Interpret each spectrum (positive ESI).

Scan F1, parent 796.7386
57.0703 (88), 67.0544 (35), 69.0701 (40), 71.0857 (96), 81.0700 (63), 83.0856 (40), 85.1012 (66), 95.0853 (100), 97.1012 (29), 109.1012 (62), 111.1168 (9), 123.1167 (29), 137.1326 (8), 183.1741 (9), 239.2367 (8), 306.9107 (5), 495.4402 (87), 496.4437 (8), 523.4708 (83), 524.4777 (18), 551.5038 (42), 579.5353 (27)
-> triacylglycerol; TG 46:0; C49H94O6; [M+NH4]+. tR 191 s.
Peak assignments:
- 579.5353 C37H71O4+
- 551.5038 C35H67O4+
- 523.4708 C33H63O4+
- 495.4402 C31H59O4+
- 239.2367 C16H31O+
- 183.1741 C12H23O+
- 137.1326 C10H17+
- 123.1167 C9H15+
- 111.1168 C8H15+
- 109.1012 C8H13+
- 97.1012 C7H13+
- 95.0853 C7H11+
- 85.1012 C6H13+
- 83.0856 C6H11+
- 81.0700 C6H9+
- 71.0857 C5H11+
- 69.0701 C5H9+
- 67.0544 C5H7+
- 57.0703 C4H9+

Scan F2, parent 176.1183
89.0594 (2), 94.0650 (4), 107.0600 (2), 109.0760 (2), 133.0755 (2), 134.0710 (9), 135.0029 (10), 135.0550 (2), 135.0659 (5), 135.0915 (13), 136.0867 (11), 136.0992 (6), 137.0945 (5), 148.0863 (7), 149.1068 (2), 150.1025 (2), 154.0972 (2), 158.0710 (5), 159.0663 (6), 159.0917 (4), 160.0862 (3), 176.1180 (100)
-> Ion formula C10H14N3+; adduct and structure open. tR 191 s.
Peak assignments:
- 176.1180 C10H14N3+ (precursor)
- 160.0862 C9H10N3+
- 159.0917 C10H11N2+
- 150.1025 C8H12N3+
- 149.1068 C9H13N2+
- 148.0863 C8H10N3+
- 137.0945 C7H11N3+•
- 136.0992 C8H12N2+•
- 136.0867 C7H10N3+
- 135.0915 C8H11N2+
- 134.0710 C7H8N3+
- 133.0755 C8H9N2+
- 109.0760 C6H9N2+
- 107.0600 C6H7N2+
- 94.0650 C6H8N+

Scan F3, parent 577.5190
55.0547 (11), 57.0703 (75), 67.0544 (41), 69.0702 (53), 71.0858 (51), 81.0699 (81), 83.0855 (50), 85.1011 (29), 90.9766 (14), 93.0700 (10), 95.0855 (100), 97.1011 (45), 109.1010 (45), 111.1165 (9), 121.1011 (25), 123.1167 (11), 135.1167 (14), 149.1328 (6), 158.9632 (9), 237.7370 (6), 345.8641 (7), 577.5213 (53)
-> Ion formula C37H69O4+; adduct and structure open. Likely class: Glycerolipids. tR 192 s.
Peak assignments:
- 577.5213 C37H69O4+ (precursor)
- 149.1328 C11H17+
- 135.1167 C10H15+
- 123.1167 C9H15+
- 121.1011 C9H13+
- 111.1165 C8H15+
- 109.1010 C8H13+
- 97.1011 C7H13+
- 95.0855 C7H11+
- 93.0700 C7H9+
- 85.1011 C6H13+
- 83.0855 C6H11+
- 81.0699 C6H9+
- 71.0858 C5H11+
- 69.0702 C5H9+
- 67.0544 C5H7+
- 57.0703 C4H9+
- 55.0547 C4H7+

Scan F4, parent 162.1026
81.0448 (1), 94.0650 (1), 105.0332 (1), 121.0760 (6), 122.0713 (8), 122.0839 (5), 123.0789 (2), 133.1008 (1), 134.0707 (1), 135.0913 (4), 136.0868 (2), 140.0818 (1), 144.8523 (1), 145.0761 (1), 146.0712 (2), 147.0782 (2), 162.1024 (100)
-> Ion formula C9H12N3+; adduct and structure open. tR 192 s.
Peak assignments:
- 162.1024 C9H12N3+ (precursor)
- 147.0782 C8H9N3+•
- 146.0712 C8H8N3+
- 145.0761 C9H9N2+
- 136.0868 C7H10N3+
- 135.0913 C8H11N2+
- 134.0707 C7H8N3+
- 123.0789 C6H9N3+•
- 122.0839 C7H10N2+•
- 122.0713 C6H8N3+
- 121.0760 C7H9N2+
- 94.0650 C6H8N+
- 81.0448 C4H5N2+

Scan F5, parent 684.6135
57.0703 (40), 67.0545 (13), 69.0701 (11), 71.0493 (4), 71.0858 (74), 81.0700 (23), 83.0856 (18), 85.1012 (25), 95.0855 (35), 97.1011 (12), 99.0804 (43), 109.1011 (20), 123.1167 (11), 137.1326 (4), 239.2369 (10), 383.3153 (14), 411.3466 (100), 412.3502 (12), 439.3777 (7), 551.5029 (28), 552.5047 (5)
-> Level 3: TG 38:0 | C41H78O6 | [M+NH4]+. tR 193 s.
Peak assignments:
- 551.5029 C35H67O4+
- 439.3777 C27H51O4+
- 411.3466 C25H47O4+
- 383.3153 C23H43O4+
- 239.2369 C16H31O+
- 137.1326 C10H17+
- 123.1167 C9H15+
- 109.1011 C8H13+
- 99.0804 C6H11O+
- 97.1011 C7H13+
- 95.0855 C7H11+
- 85.1012 C6H13+
- 83.0856 C6H11+
- 81.0700 C6H9+
- 71.0858 C5H11+
- 71.0493 C4H7O+
- 69.0701 C5H9+
- 67.0545 C5H7+
- 57.0703 C4H9+

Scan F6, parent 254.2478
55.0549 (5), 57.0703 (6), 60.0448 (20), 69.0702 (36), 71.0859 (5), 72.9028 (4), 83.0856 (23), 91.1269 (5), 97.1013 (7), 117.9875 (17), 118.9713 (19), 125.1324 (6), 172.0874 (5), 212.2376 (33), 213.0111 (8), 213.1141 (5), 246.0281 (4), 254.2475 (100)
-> Ion formula C16H32NO+; adduct and structure open. tR 194 s.
Candidates, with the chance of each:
- N-[(Z)-tetradec-9-enyl]acetamide, CCCCC=CCCCCCCCCNC(C)=O as [M+H]+, p=0.13
- N-(3-hydroxytetradecan-2-yl)acetamide, CCCCCCCCCCCC(O)C(C)NC(C)=O as [M+H-H2O]+, p=0.10
- none of these, p=0.77
Peak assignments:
- 254.2475 C16H32NO+ (precursor)
- 212.2376 C14H30N+
- 125.1324 C9H17+
- 97.1013 C7H13+
- 83.0856 C6H11+
- 71.0859 C5H11+
- 69.0702 C5H9+
- 60.0448 C2H6NO+
- 57.0703 C4H9+
- 55.0549 C4H7+

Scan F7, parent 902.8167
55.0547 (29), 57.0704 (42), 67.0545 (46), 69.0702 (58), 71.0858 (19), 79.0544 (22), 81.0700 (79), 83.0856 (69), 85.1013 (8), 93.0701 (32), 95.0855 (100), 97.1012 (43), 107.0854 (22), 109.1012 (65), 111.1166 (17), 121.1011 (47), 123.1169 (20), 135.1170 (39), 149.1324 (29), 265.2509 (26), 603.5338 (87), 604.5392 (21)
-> Level 3: TG 54:3 | C57H104O6 | [M+NH4]+. tR 195 s.
Peak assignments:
- 603.5338 C39H71O4+
- 149.1324 C11H17+
- 135.1170 C10H15+
- 123.1169 C9H15+
- 121.1011 C9H13+
- 111.1166 C8H15+
- 109.1012 C8H13+
- 107.0854 C8H11+
- 97.1012 C7H13+
- 95.0855 C7H11+
- 93.0701 C7H9+
- 85.1013 C6H13+
- 83.0856 C6H11+
- 81.0700 C6H9+
- 79.0544 C6H7+
- 71.0858 C5H11+
- 69.0702 C5H9+
- 67.0545 C5H7+
- 57.0704 C4H9+
- 55.0547 C4H7+

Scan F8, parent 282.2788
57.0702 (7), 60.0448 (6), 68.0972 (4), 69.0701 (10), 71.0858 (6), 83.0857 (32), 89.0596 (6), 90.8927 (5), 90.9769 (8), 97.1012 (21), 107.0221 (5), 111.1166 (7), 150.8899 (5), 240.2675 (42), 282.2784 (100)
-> Ion formula C18H36NO+; adduct and structure open. tR 195 s.
Candidates, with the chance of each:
- CCCCCCC=CCCCCCCCCNC(C)=O as [M+H]+ (in silico), p=0.13
- N-[(2S,3R)-3-hydroxyhexadecan-2-yl]acetamide, CCCCCCCCCCCCCC(O)C(C)NC(C)=O as [M+H-H2O]+, p=0.08
- none of these, p=0.79
Peak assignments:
- 282.2784 C18H36NO+ (precursor)
- 240.2675 C16H34N+
- 111.1166 C8H15+
- 97.1012 C7H13+
- 83.0857 C6H11+
- 71.0858 C5H11+
- 69.0701 C5H9+
- 60.0448 C2H6NO+
- 57.0702 C4H9+

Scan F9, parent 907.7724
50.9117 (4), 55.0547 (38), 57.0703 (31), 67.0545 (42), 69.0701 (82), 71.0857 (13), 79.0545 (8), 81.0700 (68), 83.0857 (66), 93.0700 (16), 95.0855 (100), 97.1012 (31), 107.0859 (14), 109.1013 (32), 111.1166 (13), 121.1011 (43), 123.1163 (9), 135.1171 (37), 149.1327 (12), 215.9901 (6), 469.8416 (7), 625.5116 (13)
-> Tentative composition C57H104NaO6+. tR 197 s.
Peak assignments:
- 149.1327 C11H17+
- 135.1171 C10H15+
- 123.1163 C9H15+
- 121.1011 C9H13+
- 111.1166 C8H15+
- 109.1013 C8H13+
- 107.0859 C8H11+
- 97.1012 C7H13+
- 95.0855 C7H11+
- 93.0700 C7H9+
- 83.0857 C6H11+
- 81.0700 C6H9+
- 79.0545 C6H7+
- 71.0857 C5H11+
- 69.0701 C5H9+
- 67.0545 C5H7+
- 57.0703 C4H9+
- 55.0547 C4H7+

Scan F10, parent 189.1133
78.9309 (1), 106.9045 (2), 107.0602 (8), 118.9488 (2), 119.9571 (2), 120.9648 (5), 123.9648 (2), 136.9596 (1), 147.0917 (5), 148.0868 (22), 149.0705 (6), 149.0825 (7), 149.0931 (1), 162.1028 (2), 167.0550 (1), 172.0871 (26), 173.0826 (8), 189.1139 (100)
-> Ion formula C10H13N4+; adduct and structure open. tR 202 s.
Peak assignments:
- 189.1139 C10H13N4+ (precursor)
- 173.0826 C9H9N4+
- 172.0871 C10H10N3+
- 162.1028 C9H12N3+
- 149.0825 C7H9N4+
- 148.0868 C8H10N3+
- 147.0917 C9H11N2+
- 107.0602 C6H7N2+

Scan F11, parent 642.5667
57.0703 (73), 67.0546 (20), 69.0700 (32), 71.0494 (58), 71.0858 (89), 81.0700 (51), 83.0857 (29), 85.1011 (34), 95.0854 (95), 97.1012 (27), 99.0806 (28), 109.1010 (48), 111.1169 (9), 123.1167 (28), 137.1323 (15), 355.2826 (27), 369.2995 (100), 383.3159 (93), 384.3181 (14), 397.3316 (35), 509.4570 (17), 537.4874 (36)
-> [M+NH4]+ of TG 35:0, C38H72O6 (rule-based lipid annotation). tR 203 s.
Peak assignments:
- 537.4874 C34H65O4+
- 509.4570 C32H61O4+
- 397.3316 C24H45O4+
- 383.3159 C23H43O4+
- 369.2995 C22H41O4+
- 355.2826 C21H39O4+
- 137.1323 C10H17+
- 123.1167 C9H15+
- 111.1169 C8H15+
- 109.1010 C8H13+
- 99.0806 C6H11O+
- 97.1012 C7H13+
- 95.0854 C7H11+
- 85.1011 C6H13+
- 83.0857 C6H11+
- 81.0700 C6H9+
- 71.0858 C5H11+
- 71.0494 C4H7O+
- 69.0700 C5H9+
- 67.0546 C5H7+
- 57.0703 C4H9+

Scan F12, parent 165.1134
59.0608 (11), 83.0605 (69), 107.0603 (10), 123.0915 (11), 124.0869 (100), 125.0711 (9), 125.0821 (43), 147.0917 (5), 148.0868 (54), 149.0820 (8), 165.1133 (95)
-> Ion formula C8H13N4+; adduct and structure open. tR 204 s.
Peak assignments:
- 165.1133 C8H13N4+ (precursor)
- 149.0820 C7H9N4+
- 148.0868 C8H10N3+
- 125.0821 C5H9N4+
- 124.0869 C6H10N3+
- 123.0915 C7H11N2+
- 107.0603 C6H7N2+
- 83.0605 C4H7N2+
- 59.0608 C2H7N2+

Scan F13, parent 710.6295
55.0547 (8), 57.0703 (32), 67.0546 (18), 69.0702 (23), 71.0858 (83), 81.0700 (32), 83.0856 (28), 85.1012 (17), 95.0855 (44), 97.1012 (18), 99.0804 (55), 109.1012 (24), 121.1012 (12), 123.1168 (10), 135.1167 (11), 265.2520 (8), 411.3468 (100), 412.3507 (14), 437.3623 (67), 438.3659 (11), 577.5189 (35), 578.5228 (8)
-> triacylglycerol; TG 40:1; C43H80O6; [M+NH4]+. tR 205 s.
Peak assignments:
- 577.5189 C37H69O4+
- 437.3623 C27H49O4+
- 411.3468 C25H47O4+
- 265.2520 C18H33O+
- 135.1167 C10H15+
- 123.1168 C9H15+
- 121.1012 C9H13+
- 109.1012 C8H13+
- 99.0804 C6H11O+
- 97.1012 C7H13+
- 95.0855 C7H11+
- 85.1012 C6H13+
- 83.0856 C6H11+
- 81.0700 C6H9+
- 71.0858 C5H11+
- 69.0702 C5H9+
- 67.0546 C5H7+
- 57.0703 C4H9+
- 55.0547 C4H7+

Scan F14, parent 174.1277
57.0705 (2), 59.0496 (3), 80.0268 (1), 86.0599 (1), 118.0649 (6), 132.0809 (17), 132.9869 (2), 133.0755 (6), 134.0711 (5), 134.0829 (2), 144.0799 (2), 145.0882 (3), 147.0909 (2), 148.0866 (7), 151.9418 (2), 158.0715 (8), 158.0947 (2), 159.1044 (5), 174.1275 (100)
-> C12H16N+; most likely C12H15N as [M+H]+. No structure assigned. tR 205 s.
Candidates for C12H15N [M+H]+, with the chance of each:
- 2,2,4-Trimethyl-1,2-dihydroquinoline, CC1=CC(C)(C)Nc2ccccc21, p=0.31
- none of these, p=0.69
Peak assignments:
- 174.1275 C12H16N+ (precursor)
- 159.1044 C11H13N+•
- 145.0882 C10H11N+•
- 144.0799 C10H10N+
- 132.0809 C9H10N+
- 118.0649 C8H8N+
- 57.0705 C4H9+

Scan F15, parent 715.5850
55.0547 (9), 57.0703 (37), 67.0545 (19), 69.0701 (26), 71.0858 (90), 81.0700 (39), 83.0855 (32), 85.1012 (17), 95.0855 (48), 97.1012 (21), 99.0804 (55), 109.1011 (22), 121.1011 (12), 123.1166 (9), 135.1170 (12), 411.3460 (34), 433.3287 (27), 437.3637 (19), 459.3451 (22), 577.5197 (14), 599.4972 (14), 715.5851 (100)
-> C43H80NaO6+; most likely C43H80O6 as [M+Na]+. No structure assigned. tR 206 s.
Peak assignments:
- 715.5851 C43H80NaO6+ (precursor)
- 577.5197 C37H69O4+
- 459.3451 C27H48NaO4+
- 437.3637 C27H49O4+
- 433.3287 C25H46NaO4+
- 135.1170 C10H15+
- 123.1166 C9H15+
- 121.1011 C9H13+
- 109.1011 C8H13+
- 99.0804 C6H11O+
- 97.1012 C7H13+
- 95.0855 C7H11+
- 85.1012 C6H13+
- 83.0855 C6H11+
- 81.0700 C6H9+
- 71.0858 C5H11+
- 69.0701 C5H9+
- 67.0545 C5H7+
- 57.0703 C4H9+
- 55.0547 C4H7+

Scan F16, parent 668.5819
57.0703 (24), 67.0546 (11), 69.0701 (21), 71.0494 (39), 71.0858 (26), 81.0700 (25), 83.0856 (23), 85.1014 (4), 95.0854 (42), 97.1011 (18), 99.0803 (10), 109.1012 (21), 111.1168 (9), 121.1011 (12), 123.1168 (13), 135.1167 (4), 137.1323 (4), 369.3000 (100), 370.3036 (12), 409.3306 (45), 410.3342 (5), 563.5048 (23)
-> C40H78NO6+; most likely C40H74O6 as [M+NH4]+. No structure assigned. Likely class: Glycerolipids. tR 206 s.
Peak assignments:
- 563.5048 C36H67O4+
- 409.3306 C25H45O4+
- 369.3000 C22H41O4+
- 137.1323 C10H17+
- 135.1167 C10H15+
- 123.1168 C9H15+
- 121.1011 C9H13+
- 111.1168 C8H15+
- 109.1012 C8H13+
- 99.0803 C6H11O+
- 97.1011 C7H13+
- 95.0854 C7H11+
- 85.1014 C6H13+
- 83.0856 C6H11+
- 81.0700 C6H9+
- 71.0858 C5H11+
- 71.0494 C4H7O+
- 69.0701 C5H9+
- 67.0546 C5H7+
- 57.0703 C4H9+

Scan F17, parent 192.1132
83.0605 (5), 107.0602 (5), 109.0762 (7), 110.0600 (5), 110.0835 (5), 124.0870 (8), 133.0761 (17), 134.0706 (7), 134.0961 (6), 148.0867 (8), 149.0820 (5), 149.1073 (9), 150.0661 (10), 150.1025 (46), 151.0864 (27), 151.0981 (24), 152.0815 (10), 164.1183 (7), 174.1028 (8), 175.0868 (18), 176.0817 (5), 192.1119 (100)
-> Ion formula C10H14N3O+; adduct and structure open. tR 211 s.
Peak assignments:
- 192.1119 C10H14N3O+ (precursor)
- 176.0817 C9H10N3O+
- 175.0868 C10H11N2O+
- 174.1028 C10H12N3+
- 164.1183 C9H14N3+
- 152.0815 C7H10N3O+
- 151.0864 C8H11N2O+
- 150.1025 C8H12N3+
- 150.0661 C7H8N3O+
- 149.1073 C9H13N2+
- 148.0867 C8H10N3+
- 134.0961 C9H12N+
- 134.0706 C7H8N3+
- 133.0761 C8H9N2+
- 124.0870 C6H10N3+
- 110.0600 C6H8NO+
- 109.0762 C6H9N2+
- 107.0602 C6H7N2+
- 83.0605 C4H7N2+

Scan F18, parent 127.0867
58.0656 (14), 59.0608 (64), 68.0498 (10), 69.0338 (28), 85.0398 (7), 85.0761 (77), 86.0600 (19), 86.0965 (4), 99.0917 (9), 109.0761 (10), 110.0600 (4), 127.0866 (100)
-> Ion formula C6H11N2O+; adduct and structure open. tR 213 s.
Peak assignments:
- 127.0866 C6H11N2O+ (precursor)
- 110.0600 C6H8NO+
- 109.0761 C6H9N2+
- 99.0917 C5H11N2+
- 86.0600 C4H8NO+
- 85.0761 C4H9N2+
- 85.0398 C3H5N2O+
- 69.0338 C4H5O+
- 68.0498 C4H6N+
- 59.0608 C2H7N2+
- 58.0656 C3H8N+

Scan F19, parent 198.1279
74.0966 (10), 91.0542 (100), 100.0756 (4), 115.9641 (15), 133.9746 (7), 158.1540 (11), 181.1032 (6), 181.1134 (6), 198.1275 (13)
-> Ion formula C14H16N+; adduct and structure open. tR 214 s.
Peak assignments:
- 198.1275 C14H16N+ (precursor)
- 91.0542 C7H7+

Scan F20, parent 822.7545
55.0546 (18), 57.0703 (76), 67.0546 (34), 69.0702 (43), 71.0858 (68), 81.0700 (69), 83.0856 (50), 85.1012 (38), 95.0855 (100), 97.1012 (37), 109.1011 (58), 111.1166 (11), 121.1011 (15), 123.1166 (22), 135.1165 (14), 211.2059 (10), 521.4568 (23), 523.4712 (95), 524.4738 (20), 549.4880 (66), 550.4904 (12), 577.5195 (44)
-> triacylglycerol; TG 48:1; C51H96O6; [M+NH4]+. tR 218 s.
Peak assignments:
- 577.5195 C37H69O4+
- 549.4880 C35H65O4+
- 523.4712 C33H63O4+
- 521.4568 C33H61O4+
- 211.2059 C14H27O+
- 135.1165 C10H15+
- 123.1166 C9H15+
- 121.1011 C9H13+
- 111.1166 C8H15+
- 109.1011 C8H13+
- 97.1012 C7H13+
- 95.0855 C7H11+
- 85.1012 C6H13+
- 83.0856 C6H11+
- 81.0700 C6H9+
- 71.0858 C5H11+
- 69.0702 C5H9+
- 67.0546 C5H7+
- 57.0703 C4H9+
- 55.0546 C4H7+

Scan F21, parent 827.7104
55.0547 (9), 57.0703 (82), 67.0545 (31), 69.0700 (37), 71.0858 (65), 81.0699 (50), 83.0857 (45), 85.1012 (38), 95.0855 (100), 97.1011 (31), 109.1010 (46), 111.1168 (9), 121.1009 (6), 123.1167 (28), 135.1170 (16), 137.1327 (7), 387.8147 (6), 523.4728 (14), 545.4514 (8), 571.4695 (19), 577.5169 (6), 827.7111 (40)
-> C51H96NaO6+; most likely C51H96O6 as [M+Na]+. No structure assigned. tR 221 s.
Peak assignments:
- 827.7111 C51H96NaO6+ (precursor)
- 571.4695 C35H64NaO4+
- 545.4514 C33H62NaO4+
- 523.4728 C33H63O4+
- 137.1327 C10H17+
- 135.1170 C10H15+
- 123.1167 C9H15+
- 121.1009 C9H13+
- 111.1168 C8H15+
- 109.1010 C8H13+
- 97.1011 C7H13+
- 95.0855 C7H11+
- 85.1012 C6H13+
- 83.0857 C6H11+
- 81.0699 C6H9+
- 71.0858 C5H11+
- 69.0700 C5H9+
- 67.0545 C5H7+
- 57.0703 C4H9+
- 55.0547 C4H7+

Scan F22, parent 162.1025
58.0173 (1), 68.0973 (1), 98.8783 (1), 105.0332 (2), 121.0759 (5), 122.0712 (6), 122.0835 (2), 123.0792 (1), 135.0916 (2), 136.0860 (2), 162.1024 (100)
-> Ion formula C9H12N3+; adduct and structure open. tR 222 s.
Peak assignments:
- 162.1024 C9H12N3+ (precursor)
- 136.0860 C7H10N3+
- 135.0916 C8H11N2+
- 122.0835 C7H10N2+•
- 122.0712 C6H8N3+
- 121.0759 C7H9N2+

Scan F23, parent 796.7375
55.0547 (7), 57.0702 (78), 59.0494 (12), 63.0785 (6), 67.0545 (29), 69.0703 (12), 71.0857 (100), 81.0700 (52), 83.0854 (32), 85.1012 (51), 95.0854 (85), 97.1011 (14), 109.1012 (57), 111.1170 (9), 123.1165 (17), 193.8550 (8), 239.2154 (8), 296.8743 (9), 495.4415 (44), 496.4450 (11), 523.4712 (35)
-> C49H98NO6+; most likely C49H94O6 as [M+NH4]+. No structure assigned. tR 223 s.
Peak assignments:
- 523.4712 C33H63O4+
- 495.4415 C31H59O4+
- 123.1165 C9H15+
- 111.1170 C8H15+
- 109.1012 C8H13+
- 97.1011 C7H13+
- 95.0854 C7H11+
- 85.1012 C6H13+
- 83.0854 C6H11+
- 81.0700 C6H9+
- 71.0857 C5H11+
- 69.0703 C5H9+
- 67.0545 C5H7+
- 59.0494 C3H7O+
- 57.0702 C4H9+
- 55.0547 C4H7+

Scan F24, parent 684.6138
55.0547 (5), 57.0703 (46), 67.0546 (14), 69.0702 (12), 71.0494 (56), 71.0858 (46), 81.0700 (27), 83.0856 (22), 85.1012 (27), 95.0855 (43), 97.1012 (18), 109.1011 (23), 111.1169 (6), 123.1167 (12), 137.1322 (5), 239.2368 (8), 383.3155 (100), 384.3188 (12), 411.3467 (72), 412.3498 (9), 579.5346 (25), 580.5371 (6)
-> C41H82NO6+; most likely C41H78O6 as [M+NH4]+. No structure assigned. tR 224 s.
Peak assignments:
- 579.5346 C37H71O4+
- 411.3467 C25H47O4+
- 383.3155 C23H43O4+
- 239.2368 C16H31O+
- 137.1322 C10H17+
- 123.1167 C9H15+
- 111.1169 C8H15+
- 109.1011 C8H13+
- 97.1012 C7H13+
- 95.0855 C7H11+
- 85.1012 C6H13+
- 83.0856 C6H11+
- 81.0700 C6H9+
- 71.0858 C5H11+
- 71.0494 C4H7O+
- 69.0702 C5H9+
- 67.0546 C5H7+
- 57.0703 C4H9+
- 55.0547 C4H7+

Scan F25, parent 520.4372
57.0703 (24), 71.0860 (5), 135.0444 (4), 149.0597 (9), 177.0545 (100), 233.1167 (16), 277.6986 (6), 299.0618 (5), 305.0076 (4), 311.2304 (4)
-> C32H58NO4+; most likely C32H54O4 as [M+NH4]+. No structure assigned. tR 225 s.
Peak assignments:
- 233.1167 C14H17O3+
- 177.0545 C10H9O3+
- 149.0597 C9H9O2+
- 135.0444 C8H7O2+
- 71.0860 C5H11+
- 57.0703 C4H9+

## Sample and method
Mass spectrometer: Q Exactive
Run details: run type: blank; method: C18 RP-UHPLC positive, Q Exactive
Title: cheese cultures - Jan 2018
